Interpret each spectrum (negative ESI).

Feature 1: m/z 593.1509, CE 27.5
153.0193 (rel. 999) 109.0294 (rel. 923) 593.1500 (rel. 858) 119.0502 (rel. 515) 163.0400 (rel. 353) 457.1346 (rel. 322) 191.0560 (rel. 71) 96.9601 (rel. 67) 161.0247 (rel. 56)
Ion C27H29O15-, likely [M-H]- of C27H30O15; structure open.
Assigned peaks: 593.1500: C27H29O15- precursor; 457.1346: C20H25O12-; 191.0560: C7H11O6-; 163.0400: C9H7O3-; 161.0247: C9H5O3-; 153.0193: C7H5O4-; 119.0502: C8H7O-; 109.0294: C6H5O2-

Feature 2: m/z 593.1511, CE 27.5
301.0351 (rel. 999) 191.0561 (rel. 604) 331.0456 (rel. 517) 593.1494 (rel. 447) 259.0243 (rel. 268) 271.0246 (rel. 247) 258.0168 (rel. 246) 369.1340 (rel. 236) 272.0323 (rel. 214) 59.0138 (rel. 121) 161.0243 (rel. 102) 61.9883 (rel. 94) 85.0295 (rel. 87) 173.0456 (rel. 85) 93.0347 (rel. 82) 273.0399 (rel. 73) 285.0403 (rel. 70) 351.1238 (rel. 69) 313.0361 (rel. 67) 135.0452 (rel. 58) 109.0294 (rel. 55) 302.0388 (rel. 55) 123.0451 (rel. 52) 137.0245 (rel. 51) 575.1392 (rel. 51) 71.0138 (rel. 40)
Ion C27H29O15-, likely [M-H]- of C27H30O15; structure open.
Assigned peaks: 593.1494: C27H29O15- precursor; 369.1340: C21H21O6-; 351.1238: C21H19O5-; 331.0456: C16H11O8-; 313.0361: C16H9O7-; 301.0351: C15H9O7-; 285.0403: C15H9O6-; 272.0323: C14H8O6-•; 259.0243: C13H7O6-; 191.0561: C7H11O6-; 173.0456: C7H9O5-; 161.0243: C9H5O3-; 137.0245: C7H5O3-; 135.0452: C8H7O2-; 123.0451: C7H7O2-; 109.0294: C6H5O2-; 93.0347: C6H5O-; 85.0295: C4H5O2-; 71.0138: C3H3O2-; 59.0138: C2H3O2-

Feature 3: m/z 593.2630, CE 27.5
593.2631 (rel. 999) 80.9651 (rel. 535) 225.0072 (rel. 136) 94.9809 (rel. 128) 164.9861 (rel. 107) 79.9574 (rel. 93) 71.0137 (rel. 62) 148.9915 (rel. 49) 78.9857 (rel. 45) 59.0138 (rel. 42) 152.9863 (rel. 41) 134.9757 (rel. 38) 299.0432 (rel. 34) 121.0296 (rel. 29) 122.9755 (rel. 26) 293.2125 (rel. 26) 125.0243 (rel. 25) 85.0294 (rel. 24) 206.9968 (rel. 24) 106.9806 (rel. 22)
Ion C27H45O12S-, likely [M-H]- of C27H46O12S; structure open.
Assigned peaks: 593.2631: C27H45O12S- precursor; 293.2125: C18H29O3-; 225.0072: C6H9O7S-; 206.9968: C6H7O6S-; 164.9861: C4H5O5S-; 152.9863: C3H5O5S-; 148.9915: C4H5O4S-; 134.9757: C3H3O4S-; 125.0243: C6H5O3-; 122.9755: C2H3O4S-; 121.0296: C7H5O2-; 106.9806: C2H3O3S-; 94.9809: CH3O3S-; 85.0294: C4H5O2-; 80.9651: HO3S-; 78.9857: CH3O2S-; 71.0137: C3H3O2-; 59.0138: C2H3O2-

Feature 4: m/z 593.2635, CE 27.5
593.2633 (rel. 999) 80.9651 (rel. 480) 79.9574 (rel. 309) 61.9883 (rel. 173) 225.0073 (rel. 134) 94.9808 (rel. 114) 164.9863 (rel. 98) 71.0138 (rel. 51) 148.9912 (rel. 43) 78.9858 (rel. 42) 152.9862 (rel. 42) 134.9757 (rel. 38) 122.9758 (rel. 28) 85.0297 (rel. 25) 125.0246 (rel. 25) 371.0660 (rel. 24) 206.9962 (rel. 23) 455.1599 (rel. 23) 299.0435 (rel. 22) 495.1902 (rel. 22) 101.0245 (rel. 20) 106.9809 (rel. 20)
Composition C27H45O12S-; not identified further.
Assigned peaks: 593.2633: C27H45O12S- precursor; 495.1902: C21H35O11S- loss of C6H10O; 455.1599: C18H31O11S-; 371.0660: C12H19O11S-; 225.0073: C6H9O7S-; 164.9863: C4H5O5S-; 152.9862: C3H5O5S-; 148.9912: C4H5O4S-; 134.9757: C3H3O4S-; 125.0246: C6H5O3-; 122.9758: C2H3O4S-; 106.9809: C2H3O3S-; 101.0245: C4H5O3-; 94.9808: CH3O3S-; 85.0297: C4H5O2-; 80.9651: HO3S-; 78.9858: CH3O2S-; 71.0138: C3H3O2-

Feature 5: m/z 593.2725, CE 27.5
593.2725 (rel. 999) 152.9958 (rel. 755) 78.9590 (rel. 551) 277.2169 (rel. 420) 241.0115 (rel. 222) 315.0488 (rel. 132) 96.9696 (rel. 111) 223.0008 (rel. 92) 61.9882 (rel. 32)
LPI 18:3, C27H47O12P, [M-H]-; lysophosphatidylinositol by its class-specific fragments. Double-bond position and branching are not determined.
Assigned peaks: 593.2725: C27H46O12P- precursor; 315.0488: C9H16O10P-; 277.2169: C18H29O2-; 241.0115: C6H10O8P-; 223.0008: C6H8O7P-; 152.9958: C3H6O5P-; 96.9696: H2O4P-; 78.9590: O3P-

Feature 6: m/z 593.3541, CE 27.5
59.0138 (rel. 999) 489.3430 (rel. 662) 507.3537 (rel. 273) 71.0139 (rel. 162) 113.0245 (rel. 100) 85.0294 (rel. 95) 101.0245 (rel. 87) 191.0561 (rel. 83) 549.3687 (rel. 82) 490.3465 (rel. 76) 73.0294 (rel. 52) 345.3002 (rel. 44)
Ion C29H53O12-, likely [M-H]- of C29H54O12; structure open.
Assigned peaks: 507.3537: C26H51O9- loss of C3H2O3; 489.3430: C26H49O8-; 191.0561: C7H11O6-; 113.0245: C5H5O3-; 101.0245: C4H5O3-; 85.0294: C4H5O2-; 73.0294: C3H5O2-; 71.0139: C3H3O2-; 59.0138: C2H3O2-

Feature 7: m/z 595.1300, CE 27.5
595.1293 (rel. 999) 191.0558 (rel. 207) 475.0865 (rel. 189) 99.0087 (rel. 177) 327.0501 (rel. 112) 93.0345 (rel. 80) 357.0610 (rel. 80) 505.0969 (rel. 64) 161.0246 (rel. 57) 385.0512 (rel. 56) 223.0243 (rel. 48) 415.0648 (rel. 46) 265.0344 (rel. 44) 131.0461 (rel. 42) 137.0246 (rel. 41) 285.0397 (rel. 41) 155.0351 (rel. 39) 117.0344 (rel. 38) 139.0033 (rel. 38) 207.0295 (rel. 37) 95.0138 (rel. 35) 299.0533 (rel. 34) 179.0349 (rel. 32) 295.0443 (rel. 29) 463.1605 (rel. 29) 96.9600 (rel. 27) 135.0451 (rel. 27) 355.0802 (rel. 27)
Ion C26H27O16-, likely [M-H]- of C26H28O16; structure open.
Assigned peaks: 595.1293: C26H27O16- precursor; 463.1605: C23H27O10-; 223.0243: C10H7O6-; 207.0295: C10H7O5-; 191.0558: C7H11O6-; 179.0349: C9H7O4-; 161.0246: C9H5O3-; 155.0351: C7H7O4-; 137.0246: C7H5O3-; 135.0451: C8H7O2-; 117.0344: C8H5O-; 99.0087: C4H3O3-; 95.0138: C5H3O2-; 93.0345: C6H5O-

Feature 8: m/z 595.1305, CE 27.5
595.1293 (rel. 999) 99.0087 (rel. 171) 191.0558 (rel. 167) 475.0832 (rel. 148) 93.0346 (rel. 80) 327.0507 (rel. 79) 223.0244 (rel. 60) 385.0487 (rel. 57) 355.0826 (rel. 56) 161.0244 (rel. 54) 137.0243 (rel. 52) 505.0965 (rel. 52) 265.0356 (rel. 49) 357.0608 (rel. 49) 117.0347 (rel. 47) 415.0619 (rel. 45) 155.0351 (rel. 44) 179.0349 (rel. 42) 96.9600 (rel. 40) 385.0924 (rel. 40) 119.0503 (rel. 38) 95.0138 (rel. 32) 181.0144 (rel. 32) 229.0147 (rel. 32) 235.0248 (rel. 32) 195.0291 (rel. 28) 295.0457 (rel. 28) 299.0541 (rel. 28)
Ion C26H27O16-, likely [M-H]- of C26H28O16; structure open.
Assigned peaks: 595.1293: C26H27O16- precursor; 385.0924: C20H17O8-; 355.0826: C19H15O7-; 327.0507: C17H11O7-; 295.0457: C13H11O8-; 265.0356: C12H9O7-; 235.0248: C11H7O6-; 223.0244: C10H7O6-; 191.0558: C7H11O6-; 181.0144: C8H5O5-; 179.0349: C9H7O4-; 161.0244: C9H5O3-; 155.0351: C7H7O4-; 137.0243: C7H5O3-; 119.0503: C8H7O-; 117.0347: C8H5O-; 99.0087: C4H3O3-; 95.0138: C5H3O2-; 93.0346: C6H5O-

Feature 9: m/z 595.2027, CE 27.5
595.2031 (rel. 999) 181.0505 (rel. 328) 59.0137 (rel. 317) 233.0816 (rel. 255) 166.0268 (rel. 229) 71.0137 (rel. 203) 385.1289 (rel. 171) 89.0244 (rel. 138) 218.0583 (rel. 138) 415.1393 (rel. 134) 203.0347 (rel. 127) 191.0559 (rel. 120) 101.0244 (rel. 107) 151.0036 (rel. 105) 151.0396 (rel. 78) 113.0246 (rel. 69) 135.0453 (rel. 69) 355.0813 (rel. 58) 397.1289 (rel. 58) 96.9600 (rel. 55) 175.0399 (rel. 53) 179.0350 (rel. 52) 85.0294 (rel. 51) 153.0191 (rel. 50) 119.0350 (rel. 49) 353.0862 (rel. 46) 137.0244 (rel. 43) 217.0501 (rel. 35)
Ion C28H35O14-, likely [M-H]- of C28H36O14; structure open. Likely class: Lignan glycosides.
Assigned peaks: 595.2031: C28H35O14- precursor; 415.1393: C22H23O8-; 397.1289: C22H21O7-; 385.1289: C21H21O7-; 233.0816: C13H13O4-; 218.0583: C12H10O4-•; 217.0501: C12H9O4-; 203.0347: C11H7O4-; 191.0559: C7H11O6-; 181.0505: C9H9O4-; 179.0350: C9H7O4-; 175.0399: C10H7O3-; 166.0268: C8H6O4-•; 153.0191: C7H5O4-; 151.0396: C8H7O3-; 137.0244: C7H5O3-; 135.0453: C8H7O2-; 119.0350: C4H7O4-; 113.0246: C5H5O3-; 101.0244: C4H5O3-; 89.0244: C3H5O3-; 85.0294: C4H5O2-; 71.0137: C3H3O2-; 59.0137: C2H3O2-

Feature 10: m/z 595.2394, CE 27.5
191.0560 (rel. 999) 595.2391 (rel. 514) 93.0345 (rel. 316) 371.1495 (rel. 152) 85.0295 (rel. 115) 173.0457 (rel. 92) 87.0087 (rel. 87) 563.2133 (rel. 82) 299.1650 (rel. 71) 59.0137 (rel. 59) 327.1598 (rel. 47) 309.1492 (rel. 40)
Ion C29H39O13-, likely [M-H]- of C29H40O13; structure open.
Assigned peaks: 595.2391: C29H39O13- precursor; 563.2133: C28H35O12- loss of CH4O; 371.1495: C21H23O6-; 327.1598: C20H23O4-; 309.1492: C20H21O3-; 299.1650: C19H23O3-; 191.0560: C7H11O6-; 173.0457: C7H9O5-; 93.0345: C6H5O-; 87.0087: C3H3O3-; 85.0295: C4H5O2-; 59.0137: C2H3O2-

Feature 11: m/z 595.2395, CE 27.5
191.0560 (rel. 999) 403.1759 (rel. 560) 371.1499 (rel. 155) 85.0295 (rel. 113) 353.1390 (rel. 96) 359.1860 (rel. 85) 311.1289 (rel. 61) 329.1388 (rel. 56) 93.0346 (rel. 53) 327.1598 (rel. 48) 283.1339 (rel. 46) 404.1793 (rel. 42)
Composition C29H39O13-; not identified further.
Assigned peaks: 403.1759: C22H27O7-; 371.1499: C21H23O6-; 359.1860: C21H27O5-; 353.1390: C21H21O5-; 327.1598: C20H23O4-; 311.1289: C19H19O4-; 283.1339: C18H19O3-; 191.0560: C7H11O6-; 93.0346: C6H5O-; 85.0295: C4H5O2-

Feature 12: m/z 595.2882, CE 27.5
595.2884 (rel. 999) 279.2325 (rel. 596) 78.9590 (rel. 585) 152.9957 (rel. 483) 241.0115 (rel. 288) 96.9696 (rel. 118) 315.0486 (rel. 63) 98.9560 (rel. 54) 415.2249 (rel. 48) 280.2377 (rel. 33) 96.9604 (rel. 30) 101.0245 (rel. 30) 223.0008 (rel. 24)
lysophosphatidylinositol; LPI 18:2; C27H49O12P; [M-H]-.
Assigned peaks: 595.2884: C27H48O12P- precursor; 315.0486: C9H16O10P-; 279.2325: C18H31O2-; 241.0115: C6H10O8P-; 223.0008: C6H8O7P-; 152.9957: C3H6O5P-; 101.0245: C4H5O3-; 96.9696: H2O4P-; 78.9590: O3P-

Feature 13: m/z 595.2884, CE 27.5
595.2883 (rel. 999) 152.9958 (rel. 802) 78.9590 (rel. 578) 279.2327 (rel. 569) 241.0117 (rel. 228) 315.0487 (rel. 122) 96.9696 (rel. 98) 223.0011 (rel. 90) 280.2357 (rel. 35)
LPI 18:2, C27H49O12P, [M-H]-; lysophosphatidylinositol by its class-specific fragments.
Assigned peaks: 595.2883: C27H48O12P- precursor; 315.0487: C9H16O10P-; 279.2327: C18H31O2-; 241.0117: C6H10O8P-; 223.0011: C6H8O7P-; 152.9958: C3H6O5P-; 96.9696: H2O4P-; 78.9590: O3P-

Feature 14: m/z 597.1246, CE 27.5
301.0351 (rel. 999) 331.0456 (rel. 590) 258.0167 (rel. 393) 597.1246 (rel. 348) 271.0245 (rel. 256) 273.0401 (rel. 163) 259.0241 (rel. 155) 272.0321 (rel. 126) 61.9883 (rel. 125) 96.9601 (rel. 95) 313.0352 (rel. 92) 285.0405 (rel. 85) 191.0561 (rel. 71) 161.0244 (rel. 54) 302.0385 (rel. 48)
Composition C29H25O14-; not identified further. Likely class: Benzopyrans.
Assigned peaks: 597.1246: C29H25O14- precursor; 331.0456: C16H11O8-; 313.0352: C16H9O7-; 301.0351: C15H9O7-; 285.0405: C15H9O6-; 273.0401: C14H9O6-; 191.0561: C7H11O6-; 161.0244: C9H5O3-

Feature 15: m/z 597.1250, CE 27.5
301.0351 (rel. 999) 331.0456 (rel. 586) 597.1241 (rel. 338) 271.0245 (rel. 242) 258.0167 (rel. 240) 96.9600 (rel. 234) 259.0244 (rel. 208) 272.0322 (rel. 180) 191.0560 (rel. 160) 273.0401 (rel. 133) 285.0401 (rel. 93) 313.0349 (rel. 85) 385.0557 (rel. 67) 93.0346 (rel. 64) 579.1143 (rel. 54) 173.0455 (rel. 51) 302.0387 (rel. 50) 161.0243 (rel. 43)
Ion C29H25O14-, likely [M-H]- of C29H26O14; structure open. Likely class: Benzopyrans.
Assigned peaks: 597.1241: C29H25O14- precursor; 579.1143: C29H23O13- loss of H2O; 331.0456: C16H11O8-; 313.0349: C16H9O7-; 301.0351: C15H9O7-; 285.0401: C15H9O6-; 273.0401: C14H9O6-; 272.0322: C14H8O6-•; 259.0244: C13H7O6-; 191.0560: C7H11O6-; 173.0455: C7H9O5-; 161.0243: C9H5O3-; 93.0346: C6H5O-

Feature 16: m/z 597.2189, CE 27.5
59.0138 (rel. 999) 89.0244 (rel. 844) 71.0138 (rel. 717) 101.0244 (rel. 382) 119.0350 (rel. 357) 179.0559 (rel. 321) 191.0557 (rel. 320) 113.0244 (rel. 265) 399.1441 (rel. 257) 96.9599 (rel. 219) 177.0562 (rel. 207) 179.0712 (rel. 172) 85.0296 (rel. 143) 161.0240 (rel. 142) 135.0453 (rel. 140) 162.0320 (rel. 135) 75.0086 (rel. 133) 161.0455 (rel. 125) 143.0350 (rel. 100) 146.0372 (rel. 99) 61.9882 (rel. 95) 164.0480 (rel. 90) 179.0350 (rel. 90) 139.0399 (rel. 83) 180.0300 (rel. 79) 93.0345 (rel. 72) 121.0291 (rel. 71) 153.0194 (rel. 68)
Composition C28H37O14-; not identified further.
Assigned peaks: 191.0557: C7H11O6-; 179.0712: C10H11O3-; 179.0559: C6H11O6-; 179.0350: C9H7O4-; 177.0562: C10H9O3-; 162.0320: C9H6O3-•; 161.0455: C6H9O5-; 161.0240: C9H5O3-; 153.0194: C7H5O4-; 143.0350: C6H7O4-; 139.0399: C7H7O3-; 135.0453: C8H7O2-; 121.0291: C7H5O2-; 119.0350: C4H7O4-; 113.0244: C5H5O3-; 101.0244: C4H5O3-; 93.0345: C6H5O-; 89.0244: C3H5O3-; 85.0296: C4H5O2-; 75.0086: C2H3O3-; 71.0138: C3H3O2-; 59.0138: C2H3O2-

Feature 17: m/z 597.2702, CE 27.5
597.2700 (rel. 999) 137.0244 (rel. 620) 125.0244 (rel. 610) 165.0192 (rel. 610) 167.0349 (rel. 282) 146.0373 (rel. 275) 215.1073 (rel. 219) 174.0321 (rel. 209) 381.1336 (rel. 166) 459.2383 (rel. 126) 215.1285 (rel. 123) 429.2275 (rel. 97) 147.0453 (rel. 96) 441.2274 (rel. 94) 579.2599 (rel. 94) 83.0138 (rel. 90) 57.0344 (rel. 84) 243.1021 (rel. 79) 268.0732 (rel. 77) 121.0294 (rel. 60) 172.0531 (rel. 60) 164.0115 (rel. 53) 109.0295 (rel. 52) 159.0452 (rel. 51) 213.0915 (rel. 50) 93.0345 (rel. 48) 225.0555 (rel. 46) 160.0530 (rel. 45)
Ion C33H41O10-, likely [M-H]- of C33H42O10; structure open.
Assigned peaks: 597.2700: C33H41O10- precursor; 579.2599: C33H39O9- loss of H2O; 459.2383: C26H35O7-; 225.0555: C14H9O3-; 215.1285: C11H19O4-; 215.1073: C14H15O2-; 174.0321: C10H6O3-•; 167.0349: C8H7O4-; 165.0192: C8H5O4-; 159.0452: C10H7O2-; 147.0453: C9H7O2-; 146.0373: C9H6O2-•; 137.0244: C7H5O3-; 125.0244: C6H5O3-; 121.0294: C7H5O2-; 109.0295: C6H5O2-; 93.0345: C6H5O-; 83.0138: C4H3O2-; 57.0344: C3H5O-

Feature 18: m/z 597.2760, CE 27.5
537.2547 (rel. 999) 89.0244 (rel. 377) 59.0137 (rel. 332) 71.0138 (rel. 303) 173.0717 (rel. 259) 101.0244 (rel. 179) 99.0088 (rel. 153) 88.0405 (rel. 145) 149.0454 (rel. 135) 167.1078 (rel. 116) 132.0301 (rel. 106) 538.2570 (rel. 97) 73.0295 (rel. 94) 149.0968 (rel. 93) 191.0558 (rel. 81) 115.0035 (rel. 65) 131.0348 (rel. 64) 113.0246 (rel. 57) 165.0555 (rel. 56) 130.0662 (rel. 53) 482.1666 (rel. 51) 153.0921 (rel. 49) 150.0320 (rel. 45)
Ion C26H45O15-, likely [M+CH3COO]- of C24H42O13; structure open.
Assigned peaks: 537.2547: C24H41O13- loss of C2H4O2; 191.0558: C7H11O6-; 167.1078: C10H15O2-; 165.0555: C9H9O3-; 153.0921: C9H13O2-; 149.0968: C10H13O-; 149.0454: C5H9O5-; 131.0348: C5H7O4-; 115.0035: C4H3O4-; 113.0246: C5H5O3-; 101.0244: C4H5O3-; 99.0088: C4H3O3-; 89.0244: C3H5O3-; 73.0295: C3H5O2-; 71.0138: C3H3O2-; 59.0137: C2H3O2-

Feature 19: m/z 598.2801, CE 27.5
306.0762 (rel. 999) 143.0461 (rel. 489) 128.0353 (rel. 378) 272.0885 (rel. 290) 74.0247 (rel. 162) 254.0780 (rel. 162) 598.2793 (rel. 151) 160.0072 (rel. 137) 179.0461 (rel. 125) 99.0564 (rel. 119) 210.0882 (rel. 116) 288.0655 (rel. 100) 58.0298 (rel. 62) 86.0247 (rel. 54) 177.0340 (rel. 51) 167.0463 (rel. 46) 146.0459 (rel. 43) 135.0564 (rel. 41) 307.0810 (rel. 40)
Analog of 14,15-LTC4 (LMFA03020031) (CCCCCC(O)C(C=CC=CC=CCC=CCCCC(=O)O)SCC(N=C(O)CCC(N)C(=O)O)C(O)=NCC(=O)O); mass difference -26.0157, -C2H2. Ion C28H44N3O9S-, neutral C28H45N3O9S. Reads as C2H2 fewer. The link is tentative.
Assigned peaks: 598.2793: C28H44N3O9S- precursor; 306.0762: C10H16N3O6S-; 254.0780: C10H12N3O5-; 210.0882: C9H12N3O3-; 179.0461: C8H7N2O3-; 167.0463: C7H7N2O3-; 160.0072: C5H6NO3S-; 146.0459: C5H8NO4-; 143.0461: C5H7N2O3-; 135.0564: C7H7N2O-; 128.0353: C5H6NO3-; 99.0564: C4H7N2O-; 86.0247: C3H4NO2-; 74.0247: C2H4NO2-; 58.0298: C2H4NO-

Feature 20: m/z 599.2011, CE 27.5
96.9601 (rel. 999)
Not annotated.

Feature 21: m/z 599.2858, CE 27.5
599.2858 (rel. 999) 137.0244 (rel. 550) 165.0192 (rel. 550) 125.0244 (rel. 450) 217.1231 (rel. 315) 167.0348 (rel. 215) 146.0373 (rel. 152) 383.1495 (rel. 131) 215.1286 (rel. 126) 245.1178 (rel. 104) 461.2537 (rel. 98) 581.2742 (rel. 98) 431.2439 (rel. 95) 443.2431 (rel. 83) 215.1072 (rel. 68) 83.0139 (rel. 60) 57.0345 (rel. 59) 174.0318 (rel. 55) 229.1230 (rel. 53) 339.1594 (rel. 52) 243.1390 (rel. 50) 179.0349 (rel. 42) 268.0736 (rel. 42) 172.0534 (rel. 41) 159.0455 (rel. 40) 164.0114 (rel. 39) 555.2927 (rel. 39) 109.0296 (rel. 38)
Composition C33H43O10-; not identified further.
Assigned peaks: 599.2858: C33H43O10- precursor; 431.2439: C25H35O6-; 383.1495: C22H23O6-; 243.1390: C16H19O2-; 229.1230: C15H17O2-; 217.1231: C14H17O2-; 215.1286: C11H19O4-; 179.0349: C9H7O4-; 167.0348: C8H7O4-; 165.0192: C8H5O4-; 159.0455: C10H7O2-; 146.0373: C9H6O2-•; 137.0244: C7H5O3-; 125.0244: C6H5O3-; 109.0296: C6H5O2-; 83.0139: C4H3O2-; 57.0345: C3H5O-

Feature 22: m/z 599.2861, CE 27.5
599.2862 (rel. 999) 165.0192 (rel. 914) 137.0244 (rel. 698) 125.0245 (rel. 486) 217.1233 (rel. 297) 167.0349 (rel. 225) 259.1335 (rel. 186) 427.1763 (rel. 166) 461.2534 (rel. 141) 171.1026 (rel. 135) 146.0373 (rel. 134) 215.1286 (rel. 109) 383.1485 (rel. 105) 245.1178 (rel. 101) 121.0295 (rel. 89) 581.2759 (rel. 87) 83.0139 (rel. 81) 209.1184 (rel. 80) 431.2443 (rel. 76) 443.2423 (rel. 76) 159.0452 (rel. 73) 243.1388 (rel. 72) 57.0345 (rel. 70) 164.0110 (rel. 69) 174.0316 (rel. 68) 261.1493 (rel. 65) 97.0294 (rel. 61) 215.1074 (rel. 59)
Ion C33H43O10-, likely [M-H]- of C33H44O10; structure open.
Assigned peaks: 599.2862: C33H43O10- precursor; 581.2759: C33H41O9- loss of H2O; 431.2443: C25H35O6-; 427.1763: C24H27O7-; 261.1493: C16H21O3-; 245.1178: C15H17O3-; 243.1388: C16H19O2-; 217.1233: C14H17O2-; 215.1286: C11H19O4-; 215.1074: C14H15O2-; 209.1184: C12H17O3-; 171.1026: C9H15O3-; 167.0349: C8H7O4-; 165.0192: C8H5O4-; 159.0452: C10H7O2-; 146.0373: C9H6O2-•; 137.0244: C7H5O3-; 125.0245: C6H5O3-; 121.0295: C7H5O2-; 97.0294: C5H5O2-; 83.0139: C4H3O2-; 57.0345: C3H5O-

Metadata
Species named by the depositors: Coffea arabica
MS platform: Q Exactive
Dataset: Reference metabolome of Coffea arabica, several tissues, redundant spectra removed
